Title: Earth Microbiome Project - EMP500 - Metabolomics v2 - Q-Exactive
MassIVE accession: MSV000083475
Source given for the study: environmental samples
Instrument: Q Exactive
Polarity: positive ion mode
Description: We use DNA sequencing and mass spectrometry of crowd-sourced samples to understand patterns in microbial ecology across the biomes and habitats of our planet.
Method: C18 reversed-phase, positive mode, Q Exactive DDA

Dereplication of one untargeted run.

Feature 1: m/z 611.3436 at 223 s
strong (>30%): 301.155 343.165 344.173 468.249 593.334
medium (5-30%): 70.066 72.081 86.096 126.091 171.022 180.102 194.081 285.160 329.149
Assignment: Likely formula C33H46N4O7 ([M+H]+, ion C33H47N4O7+). Class: Tetrapyrroles and derivatives.
Assigned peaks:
m/z 593.334 C33H45N4O6+ loss of H2O
m/z 468.249 C26H34N3O5+
m/z 344.173 C19H24N2O4+•
m/z 343.165 C19H23N2O4+
m/z 329.149 C18H21N2O4+
m/z 301.155 C17H21N2O3+
m/z 285.160 C17H21N2O2+
m/z 194.081 C10H12NO3+
m/z 180.102 C10H14NO2+
m/z 126.091 C7H12NO+
m/z 86.096 C5H12N+
m/z 72.081 C4H10N+
m/z 70.066 C4H8N+

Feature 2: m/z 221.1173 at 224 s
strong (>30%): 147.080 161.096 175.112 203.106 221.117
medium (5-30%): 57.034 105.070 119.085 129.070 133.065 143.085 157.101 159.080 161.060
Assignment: Composition C13H17O3+; not identified further.
Assigned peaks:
m/z 221.117 C13H17O3+ precursor
m/z 203.106 C13H15O2+ loss of H2O
m/z 175.112 C12H15O+ loss of CH2O2
m/z 161.096 C11H13O+ loss of C2H4O2
m/z 161.060 C10H9O2+ loss of C3H8O
m/z 159.080 C11H11O+ loss of C2H6O2
m/z 157.101 C12H13+ loss of CH2O2 + H2O
m/z 147.080 C10H11O+ loss of C3H6O2
m/z 143.085 C11H11+ loss of C2H6O3
m/z 133.065 C9H9O+ loss of C4H8O2
m/z 129.070 C10H9+ loss of C3H8O3
m/z 119.085 C9H11+
m/z 105.070 C8H9+
m/z 57.034 C3H5O+

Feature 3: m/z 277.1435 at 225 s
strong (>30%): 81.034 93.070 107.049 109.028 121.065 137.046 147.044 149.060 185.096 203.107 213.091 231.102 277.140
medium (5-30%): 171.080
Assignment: Composition C16H21O4+; not identified further.
Assigned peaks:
m/z 277.140 C16H21O4+ precursor
m/z 231.102 C14H15O3+ loss of C2H6O
m/z 213.091 C14H13O2+ loss of C2H8O2
m/z 203.107 C13H15O2+ loss of C3H6O2
m/z 185.096 C13H13O+ loss of C3H8O3
m/z 171.080 C12H11O+
m/z 149.060 C9H9O2+
m/z 147.044 C9H7O2+
m/z 121.065 C8H9O+
m/z 109.028 C6H5O2+
m/z 107.049 C7H7O+
m/z 93.070 C7H9+
m/z 81.034 C5H5O+

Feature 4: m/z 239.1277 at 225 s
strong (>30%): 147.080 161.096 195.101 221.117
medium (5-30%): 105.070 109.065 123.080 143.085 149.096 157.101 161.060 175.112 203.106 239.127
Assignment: Likely formula C13H18O4 ([M+H]+, ion C13H19O4+).
Chance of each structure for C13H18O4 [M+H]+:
CC12CCC(=O)C(CCC(=O)O)C1CCC2=O (0.30)
O=C(O)CCC1C2C=CC(C2)C1CCC(=O)O (0.11)
something else (0.59)
Assigned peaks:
m/z 239.127 C13H19O4+ precursor
m/z 221.117 C13H17O3+ loss of H2O
m/z 203.106 C13H15O2+ loss of 2 H2O
m/z 195.101 C11H15O3+ loss of C2H4O
m/z 175.112 C12H15O+ loss of CH2O2 + H2O
m/z 161.096 C11H13O+ loss of C2H6O3
m/z 161.060 C10H9O2+ loss of C3H10O2
m/z 157.101 C12H13+ loss of CH6O4
m/z 149.096 C10H13O+ loss of C3H6O3
m/z 147.080 C10H11O+ loss of C3H8O3
m/z 143.085 C11H11+ loss of C2H8O4
m/z 123.080 C8H11O+
m/z 109.065 C7H9O+
m/z 105.070 C8H9+

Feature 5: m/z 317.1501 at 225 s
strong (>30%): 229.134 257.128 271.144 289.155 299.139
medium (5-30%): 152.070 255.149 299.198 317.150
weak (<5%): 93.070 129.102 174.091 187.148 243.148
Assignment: Likely formula C17H20N2O4 ([M+H]+, ion C17H21N2O4+). Class: Tetrapyrroles and derivatives.
Chance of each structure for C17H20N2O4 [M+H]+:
CCC1=C(C)C(=O)NC1=Cc1[nH]c(C=O)c(CCC(=O)O)c1C (in silico) (0.11)
CCC1=C(C)C(=Cc2[nH]c(C=O)c(CCC(=O)O)c2C)NC1=O (in silico) (0.05)
something else (0.84)
Assigned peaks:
m/z 317.150 C17H21N2O4+ precursor
m/z 299.139 C17H19N2O3+ loss of H2O
m/z 289.155 C16H21N2O3+ loss of CO
m/z 271.144 C16H19N2O2+ loss of CH2O2
m/z 257.128 C15H17N2O2+ loss of C2H4O2
m/z 255.149 C16H19N2O+ loss of CH2O3
m/z 243.148 C15H19N2O+ loss of C2H2O3
m/z 229.134 C14H17N2O+ loss of C3H4O3
m/z 187.148 C14H19+
m/z 174.091 C11H12NO+
m/z 152.070 C8H10NO2+
m/z 129.102 C6H13N2O+
m/z 93.070 C7H9+

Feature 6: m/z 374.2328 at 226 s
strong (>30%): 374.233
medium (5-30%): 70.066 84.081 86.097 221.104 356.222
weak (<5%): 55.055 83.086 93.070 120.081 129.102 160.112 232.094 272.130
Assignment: Tentative composition C22H32NO4+.
Assigned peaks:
m/z 374.233 C22H32NO4+ precursor
m/z 356.222 C22H30NO3+ loss of H2O
m/z 221.104 C12H15NO3+•
m/z 160.112 C11H14N+
m/z 120.081 C8H10N+
m/z 93.070 C7H9+
m/z 86.097 C5H12N+
m/z 84.081 C5H10N+
m/z 83.086 C6H11+
m/z 70.066 C4H8N+
m/z 55.055 C4H7+

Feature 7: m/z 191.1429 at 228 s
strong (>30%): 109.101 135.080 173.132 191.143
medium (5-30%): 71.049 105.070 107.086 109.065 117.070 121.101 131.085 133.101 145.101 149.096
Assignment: Composition C13H19O+; not identified further.
Assigned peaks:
m/z 191.143 C13H19O+ precursor
m/z 173.132 C13H17+ loss of H2O
m/z 149.096 C10H13O+ loss of C3H6
m/z 145.101 C11H13+ loss of C2H6O
m/z 135.080 C9H11O+ loss of C4H8
m/z 131.085 C10H11+ loss of C3H8O
m/z 117.070 C9H9+ loss of C4H10O
m/z 109.101 C8H13+ loss of C5H6O
m/z 109.065 C7H9O+ loss of C6H10
m/z 107.086 C8H11+ loss of C5H8O
m/z 105.070 C8H9+ loss of C5H10O
m/z 71.049 C4H7O+

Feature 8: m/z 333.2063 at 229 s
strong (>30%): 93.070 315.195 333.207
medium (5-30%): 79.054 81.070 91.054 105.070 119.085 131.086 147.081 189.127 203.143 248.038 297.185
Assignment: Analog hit: Prostaglandin A1 | CCCCCC(O)C=CC1C=CC(=O)C1CCCCCCC(=O)O | [M+H-H2O]+ | delta +13.9793 | +O -H2. That gives C20H29O4+. Likely change: CH2 oxidized to a carbonyl. The formula is firmer than the structure.
Assigned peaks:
m/z 333.207 C20H29O4+ precursor
m/z 315.195 C20H27O3+ loss of H2O
m/z 297.185 C20H25O2+ loss of 2 H2O
m/z 203.143 C14H19O+
m/z 189.127 C13H17O+
m/z 147.081 C10H11O+
m/z 131.086 C10H11+
m/z 119.085 C9H11+
m/z 105.070 C8H9+
m/z 93.070 C7H9+
m/z 91.054 C7H7+
m/z 81.070 C6H9+
m/z 79.054 C6H7+

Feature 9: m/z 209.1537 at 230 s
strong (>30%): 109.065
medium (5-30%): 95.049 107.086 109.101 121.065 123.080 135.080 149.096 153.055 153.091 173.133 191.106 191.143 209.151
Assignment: Composition C13H21O2+; not identified further.
Assigned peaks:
m/z 209.151 C13H21O2+ precursor
m/z 191.143 C13H19O+ loss of H2O
m/z 173.133 C13H17+ loss of 2 H2O
m/z 153.091 C9H13O2+ loss of C4H8
m/z 149.096 C10H13O+ loss of C3H8O
m/z 135.080 C9H11O+ loss of C4H10O
m/z 123.080 C8H11O+ loss of C5H10O
m/z 121.065 C8H9O+ loss of C5H12O
m/z 109.101 C8H13+
m/z 109.065 C7H9O+
m/z 107.086 C8H11+
m/z 95.049 C6H7O+

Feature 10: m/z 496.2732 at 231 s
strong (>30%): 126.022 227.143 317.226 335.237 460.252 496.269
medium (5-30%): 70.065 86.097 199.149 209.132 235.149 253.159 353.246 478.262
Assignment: Composition C26H42NO6S+; not identified further. Class: Steroids and steroid derivatives.
Assigned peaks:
m/z 496.269 C26H42NO6S+ precursor
m/z 478.262 C26H40NO5S+ loss of H2O
m/z 460.252 C26H38NO4S+ loss of 2 H2O
m/z 353.246 C24H33O2+
m/z 335.237 C24H31O+
m/z 317.226 C24H29+
m/z 253.159 C18H21O+
m/z 235.149 C18H19+
m/z 227.143 C16H19O+
m/z 209.132 C16H17+
m/z 199.149 C15H19+
m/z 126.022 C2H8NO3S+
m/z 86.097 C5H12N+
m/z 70.065 C4H8N+

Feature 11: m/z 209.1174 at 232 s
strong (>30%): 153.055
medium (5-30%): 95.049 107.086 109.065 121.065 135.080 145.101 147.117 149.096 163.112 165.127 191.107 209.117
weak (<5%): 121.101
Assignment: Composition C12H17O3+; not identified further.
Assigned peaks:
m/z 209.117 C12H17O3+ precursor
m/z 191.107 C12H15O2+ loss of H2O
m/z 165.127 C11H17O+ loss of CO2
m/z 163.112 C11H15O+ loss of CH2O2
m/z 153.055 C8H9O3+ loss of C4H8
m/z 149.096 C10H13O+ loss of C2H4O2
m/z 147.117 C11H15+ loss of CH2O3
m/z 145.101 C11H13+ loss of CH2O2 + H2O
m/z 135.080 C9H11O+ loss of C3H6O2
m/z 121.065 C8H9O+ loss of C4H8O2
m/z 109.065 C7H9O+
m/z 107.086 C8H11+
m/z 95.049 C6H7O+

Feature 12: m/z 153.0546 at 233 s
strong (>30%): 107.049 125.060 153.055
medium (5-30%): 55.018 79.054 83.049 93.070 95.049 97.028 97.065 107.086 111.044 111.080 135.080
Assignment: Composition C8H9O3+; not identified further. May be an in-source fragment of 11.
Assigned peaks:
m/z 153.055 C8H9O3+ precursor
m/z 125.060 C7H9O2+ loss of CO
m/z 111.044 C6H7O2+ loss of C2H2O
m/z 107.049 C7H7O+ loss of CH2O2
m/z 97.065 C6H9O+ loss of C2O2
m/z 97.028 C5H5O2+ loss of C3H4O
m/z 95.049 C6H7O+ loss of C2H2O2
m/z 83.049 C5H7O+ loss of C3H2O2
m/z 79.054 C6H7+ loss of C2H2O3
m/z 55.018 C3H3O+ loss of C5H6O2

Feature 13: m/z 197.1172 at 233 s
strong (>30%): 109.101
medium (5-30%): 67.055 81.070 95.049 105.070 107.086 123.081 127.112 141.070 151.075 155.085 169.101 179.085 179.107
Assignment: Composition C11H17O3+; not identified further.
Assigned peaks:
m/z 179.107 C11H15O2+ loss of H2O
m/z 151.075 C9H11O2+ loss of C2H6O
m/z 127.112 C8H15O+ loss of C3H2O2
m/z 123.081 C8H11O+ loss of C3H6O2
m/z 109.101 C8H13+ loss of C3H4O3
m/z 107.086 C8H11+ loss of C3H6O3
m/z 105.070 C8H9+ loss of C3H8O3
m/z 95.049 C6H7O+
m/z 81.070 C6H9+
m/z 67.055 C5H7+

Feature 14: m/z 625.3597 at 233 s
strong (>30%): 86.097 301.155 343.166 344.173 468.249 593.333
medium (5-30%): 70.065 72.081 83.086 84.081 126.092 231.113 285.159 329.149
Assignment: Likely formula C34H48N4O7 ([M+H]+, ion C34H49N4O7+). Class: Tetrapyrroles and derivatives.
Assigned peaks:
m/z 593.333 C33H45N4O6+ loss of CH4O
m/z 468.249 C26H34N3O5+
m/z 344.173 C19H24N2O4+•
m/z 343.166 C19H23N2O4+
m/z 329.149 C18H21N2O4+
m/z 301.155 C17H21N2O3+
m/z 285.159 C17H21N2O2+
m/z 231.113 C13H15N2O2+
m/z 126.092 C7H12NO+
m/z 86.097 C5H12N+
m/z 84.081 C5H10N+
m/z 83.086 C6H11+
m/z 72.081 C4H10N+
m/z 70.065 C4H8N+

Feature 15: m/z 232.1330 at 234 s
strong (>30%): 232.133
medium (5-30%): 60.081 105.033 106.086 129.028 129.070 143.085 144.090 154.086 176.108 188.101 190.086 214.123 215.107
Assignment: Composition C14H18NO2+; not identified further.
Assigned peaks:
m/z 232.133 C14H18NO2+ precursor
m/z 215.107 C14H15O2+ loss of NH3
m/z 214.123 C14H16NO+ loss of H2O
m/z 190.086 C11H12NO2+ loss of C3H6
m/z 176.108 C11H14NO+ loss of C3H4O
m/z 154.086 C8H12NO2+ loss of C6H6
m/z 143.085 C11H11+ loss of C3H7NO2
m/z 129.070 C10H9+
m/z 105.033 C7H5O+

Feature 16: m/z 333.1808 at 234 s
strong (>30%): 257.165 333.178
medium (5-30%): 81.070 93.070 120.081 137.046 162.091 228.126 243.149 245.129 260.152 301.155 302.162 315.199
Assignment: Likely formula C18H24N2O4 ([M+H]+, ion C18H25N2O4+).
Assigned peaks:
m/z 333.178 C18H25N2O4+ precursor
m/z 302.162 C17H22N2O3+•
m/z 301.155 C17H21N2O3+ loss of CH4O
m/z 257.165 C16H21N2O+ loss of C2H4O3
m/z 245.129 C14H17N2O2+ loss of C4H8O2
m/z 243.149 C15H19N2O+ loss of C3H6O3
m/z 162.091 C10H12NO+
m/z 120.081 C8H10N+
m/z 93.070 C7H9+
m/z 81.070 C6H9+

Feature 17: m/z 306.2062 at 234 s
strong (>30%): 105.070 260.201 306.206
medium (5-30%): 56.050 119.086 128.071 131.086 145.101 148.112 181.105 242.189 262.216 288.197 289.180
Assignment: Composition C18H28NO3+; not identified further.
Assigned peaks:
m/z 306.206 C18H28NO3+ precursor
m/z 289.180 C18H25O3+ loss of NH3
m/z 288.197 C18H26NO2+ loss of H2O
m/z 262.216 C17H28NO+ loss of CO2
m/z 260.201 C17H26NO+ loss of CH2O2
m/z 242.189 C17H24N+ loss of CH2O2 + H2O
m/z 148.112 C10H14N+
m/z 145.101 C11H13+
m/z 131.086 C10H11+
m/z 128.071 C6H10NO2+
m/z 119.086 C9H11+
m/z 105.070 C8H9+
m/z 56.050 C3H6N+

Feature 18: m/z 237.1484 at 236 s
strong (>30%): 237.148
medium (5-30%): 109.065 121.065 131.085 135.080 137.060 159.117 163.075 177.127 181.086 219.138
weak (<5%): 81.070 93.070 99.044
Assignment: Likely formula C14H20O3 ([M+H]+, ion C14H21O3+).
Assigned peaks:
m/z 237.148 C14H21O3+ precursor
m/z 219.138 C14H19O2+ loss of H2O
m/z 181.086 C10H13O3+ loss of C4H8
m/z 177.127 C12H17O+ loss of C2H4O2
m/z 163.075 C10H11O2+ loss of C4H10O
m/z 159.117 C12H15+ loss of C2H6O3
m/z 137.060 C8H9O2+
m/z 135.080 C9H11O+
m/z 131.085 C10H11+
m/z 121.065 C8H9O+
m/z 109.065 C7H9O+
m/z 99.044 C5H7O2+
m/z 93.070 C7H9+
m/z 81.070 C6H9+

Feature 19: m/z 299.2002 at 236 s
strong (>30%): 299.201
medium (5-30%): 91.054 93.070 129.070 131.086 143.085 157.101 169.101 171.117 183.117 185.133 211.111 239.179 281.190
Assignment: The ion is best explained as C20H27O2+.
Assigned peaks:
m/z 299.201 C20H27O2+ precursor
m/z 281.190 C20H25O+ loss of H2O
m/z 239.179 C18H23+ loss of C2H4O2
m/z 211.111 C15H15O+ loss of C5H12O
m/z 185.133 C14H17+
m/z 183.117 C14H15+
m/z 171.117 C13H15+
m/z 169.101 C13H13+
m/z 157.101 C12H13+
m/z 143.085 C11H11+
m/z 131.086 C10H11+
m/z 129.070 C10H9+
m/z 93.070 C7H9+
m/z 91.054 C7H7+

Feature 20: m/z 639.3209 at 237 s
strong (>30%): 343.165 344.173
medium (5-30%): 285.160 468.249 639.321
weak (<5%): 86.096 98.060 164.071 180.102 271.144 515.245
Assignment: No confident match or formula.

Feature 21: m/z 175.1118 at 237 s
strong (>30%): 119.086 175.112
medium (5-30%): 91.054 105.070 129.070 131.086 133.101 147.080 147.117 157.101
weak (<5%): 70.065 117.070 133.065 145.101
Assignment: Composition C12H15O+; not identified further.
Assigned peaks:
m/z 175.112 C12H15O+ precursor
m/z 157.101 C12H13+ loss of H2O
m/z 147.117 C11H15+ loss of CO
m/z 147.080 C10H11O+ loss of C2H4
m/z 145.101 C11H13+ loss of CH2O
m/z 133.065 C9H9O+ loss of C3H6
m/z 131.086 C10H11+ loss of C2H4O
m/z 129.070 C10H9+ loss of C2H6O
m/z 119.086 C9H11+ loss of C3H4O
m/z 117.070 C9H9+ loss of C3H6O
m/z 105.070 C8H9+ loss of C4H6O
m/z 91.054 C7H7+ loss of C5H8O

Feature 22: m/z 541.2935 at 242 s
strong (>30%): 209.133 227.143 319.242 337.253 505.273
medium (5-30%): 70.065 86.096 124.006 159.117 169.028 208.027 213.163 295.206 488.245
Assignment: The ion is best explained as C27H45N2O7S+.
Assigned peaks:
m/z 505.273 C27H41N2O5S+ loss of 2 H2O
m/z 488.245 C27H38NO5S+ loss of 2 H2O + NH3
m/z 227.143 C16H19O+
m/z 213.163 C16H21+
m/z 208.027 C6H10NO5S+
m/z 159.117 C12H15+
m/z 124.006 C2H6NO3S+
m/z 86.096 C5H12N+
m/z 70.065 C4H8N+

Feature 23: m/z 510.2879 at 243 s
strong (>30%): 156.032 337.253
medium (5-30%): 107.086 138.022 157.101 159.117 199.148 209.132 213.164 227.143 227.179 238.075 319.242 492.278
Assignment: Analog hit: Taurocholic acid | CC(CCC(O)=NCCS(=O)(=O)O)C1CCC2C3C(O)CC4CC(O)CCC4(C)C3CC(O)C12C | [M+H-2H2O]+ | delta +30.0106 | +CH2O. Ion formula C27H44NO6S+.
Assigned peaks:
m/z 492.278 C27H42NO5S+ loss of H2O
m/z 337.253 C24H33O+
m/z 319.242 C24H31+
m/z 238.075 C8H16NO5S+
m/z 227.179 C17H23+
m/z 227.143 C16H19O+
m/z 213.164 C16H21+
m/z 209.132 C16H17+
m/z 199.148 C15H19+
m/z 159.117 C12H15+
m/z 157.101 C12H13+
m/z 156.032 C3H10NO4S+
m/z 138.022 C3H8NO3S+
m/z 107.086 C8H11+

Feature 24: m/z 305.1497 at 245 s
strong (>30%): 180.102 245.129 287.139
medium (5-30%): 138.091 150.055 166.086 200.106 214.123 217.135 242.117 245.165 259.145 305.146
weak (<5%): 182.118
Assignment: Composition C16H21N2O4+; not identified further.
Assigned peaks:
m/z 287.139 C16H19N2O3+ loss of H2O
m/z 259.145 C15H19N2O2+ loss of CH2O2
m/z 245.129 C14H17N2O2+ loss of C2H4O2
m/z 242.117 C15H16NO2+ loss of CH5NO2
m/z 217.135 C13H17N2O+ loss of C3H4O3
m/z 214.123 C14H16NO+ loss of C2H5NO3
m/z 200.106 C13H14NO+
m/z 182.118 C10H16NO2+
m/z 180.102 C10H14NO2+
m/z 166.086 C9H12NO2+
m/z 150.055 C8H8NO2+
m/z 138.091 C8H12NO+

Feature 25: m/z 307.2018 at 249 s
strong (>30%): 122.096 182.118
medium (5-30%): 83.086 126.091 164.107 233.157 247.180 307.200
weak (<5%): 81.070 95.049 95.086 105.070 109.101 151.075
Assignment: Tentative composition C17H27N2O3+.
Assigned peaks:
m/z 307.200 C17H27N2O3+ precursor
m/z 247.180 C15H23N2O+ loss of C2H4O2
m/z 182.118 C10H16NO2+
m/z 164.107 C10H14NO+
m/z 126.091 C7H12NO+
m/z 122.096 C8H12N+
m/z 83.086 C6H11+

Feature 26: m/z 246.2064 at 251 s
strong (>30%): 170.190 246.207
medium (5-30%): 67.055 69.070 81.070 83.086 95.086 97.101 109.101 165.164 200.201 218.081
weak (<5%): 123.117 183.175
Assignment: Likely formula C13H27NO3 ([M+H]+, ion C13H28NO3+).
Assigned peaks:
m/z 246.207 C13H28NO3+ precursor
m/z 200.201 C12H26NO+ loss of CH2O2
m/z 183.175 C12H23O+ loss of CH5NO2
m/z 170.190 C11H24N+ loss of C2H4O3
m/z 165.164 C12H21+ loss of CH7NO3
m/z 123.117 C9H15+
m/z 109.101 C8H13+
m/z 97.101 C7H13+
m/z 95.086 C7H11+
m/z 83.086 C6H11+
m/z 81.070 C6H9+
m/z 69.070 C5H9+
m/z 67.055 C5H7+

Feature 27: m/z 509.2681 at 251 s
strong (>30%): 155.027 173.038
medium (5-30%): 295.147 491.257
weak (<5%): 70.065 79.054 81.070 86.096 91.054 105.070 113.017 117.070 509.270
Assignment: Tentative composition C26H41N2O6S+.
Assigned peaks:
m/z 509.270 C26H41N2O6S+ precursor
m/z 491.257 C26H39N2O5S+ loss of H2O
m/z 295.147 C15H23N2O2S+
m/z 155.027 C6H7N2OS+
m/z 70.065 C4H8N+

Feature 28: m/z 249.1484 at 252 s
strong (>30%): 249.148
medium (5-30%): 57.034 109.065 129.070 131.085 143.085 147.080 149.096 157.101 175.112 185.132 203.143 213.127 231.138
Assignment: Composition C15H21O3+; not identified further.
Assigned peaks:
m/z 249.148 C15H21O3+ precursor
m/z 231.138 C15H19O2+ loss of H2O
m/z 213.127 C15H17O+ loss of 2 H2O
m/z 203.143 C14H19O+ loss of CH2O2
m/z 185.132 C14H17+ loss of CH2O2 + H2O
m/z 175.112 C12H15O+ loss of C3H6O2
m/z 157.101 C12H13+ loss of C3H8O3
m/z 149.096 C10H13O+
m/z 147.080 C10H11O+
m/z 143.085 C11H11+
m/z 131.085 C10H11+
m/z 129.070 C10H9+
m/z 109.065 C7H9O+
m/z 57.034 C3H5O+

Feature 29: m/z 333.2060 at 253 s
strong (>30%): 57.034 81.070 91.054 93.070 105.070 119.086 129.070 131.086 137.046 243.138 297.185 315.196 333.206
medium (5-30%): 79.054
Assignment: Composition C20H29O4+; not identified further.
Assigned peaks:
m/z 333.206 C20H29O4+ precursor
m/z 315.196 C20H27O3+ loss of H2O
m/z 297.185 C20H25O2+ loss of 2 H2O
m/z 243.138 C16H19O2+ loss of C4H10O2
m/z 131.086 C10H11+
m/z 129.070 C10H9+
m/z 119.086 C9H11+
m/z 105.070 C8H9+
m/z 93.070 C7H9+
m/z 91.054 C7H7+
m/z 81.070 C6H9+
m/z 79.054 C6H7+
m/z 57.034 C3H5O+

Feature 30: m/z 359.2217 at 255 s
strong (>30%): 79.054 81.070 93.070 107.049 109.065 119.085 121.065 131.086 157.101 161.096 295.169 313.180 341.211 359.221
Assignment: Composition C22H31O4+; not identified further.
Assigned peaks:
m/z 359.221 C22H31O4+ precursor
m/z 341.211 C22H29O3+ loss of H2O
m/z 313.180 C20H25O3+ loss of C2H6O
m/z 295.169 C20H23O2+ loss of C2H8O2
m/z 161.096 C11H13O+
m/z 157.101 C12H13+
m/z 131.086 C10H11+
m/z 121.065 C8H9O+
m/z 119.085 C9H11+
m/z 109.065 C7H9O+
m/z 107.049 C7H7O+
m/z 93.070 C7H9+
m/z 81.070 C6H9+
m/z 79.054 C6H7+

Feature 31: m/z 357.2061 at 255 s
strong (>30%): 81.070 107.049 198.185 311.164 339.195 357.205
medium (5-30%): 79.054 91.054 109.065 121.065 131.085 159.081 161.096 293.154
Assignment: Composition C22H29O4+; not identified further.
Assigned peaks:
m/z 357.205 C22H29O4+ precursor
m/z 339.195 C22H27O3+ loss of H2O
m/z 311.164 C20H23O3+ loss of C2H6O
m/z 293.154 C20H21O2+ loss of C2H8O2
m/z 161.096 C11H13O+
m/z 159.081 C11H11O+
m/z 131.085 C10H11+
m/z 121.065 C8H9O+
m/z 109.065 C7H9O+
m/z 107.049 C7H7O+
m/z 91.054 C7H7+
m/z 81.070 C6H9+
m/z 79.054 C6H7+

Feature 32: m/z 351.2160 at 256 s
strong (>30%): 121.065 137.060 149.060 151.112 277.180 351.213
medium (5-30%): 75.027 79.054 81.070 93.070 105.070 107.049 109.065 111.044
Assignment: Not annotated.

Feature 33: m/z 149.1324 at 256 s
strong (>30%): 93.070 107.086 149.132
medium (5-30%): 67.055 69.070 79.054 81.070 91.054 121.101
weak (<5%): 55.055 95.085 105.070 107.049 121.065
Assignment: Composition C11H17+; not identified further.
Assigned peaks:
m/z 149.132 C11H17+ precursor
m/z 107.086 C8H11+ loss of C3H6
m/z 105.070 C8H9+ loss of C3H8
m/z 95.085 C7H11+ loss of C4H6
m/z 93.070 C7H9+ loss of C4H8
m/z 91.054 C7H7+ loss of C4H10
m/z 81.070 C6H9+ loss of C5H8
m/z 79.054 C6H7+ loss of C5H10
m/z 69.070 C5H9+ loss of C6H8
m/z 67.055 C5H7+ loss of C6H10
m/z 55.055 C4H7+ loss of C7H10
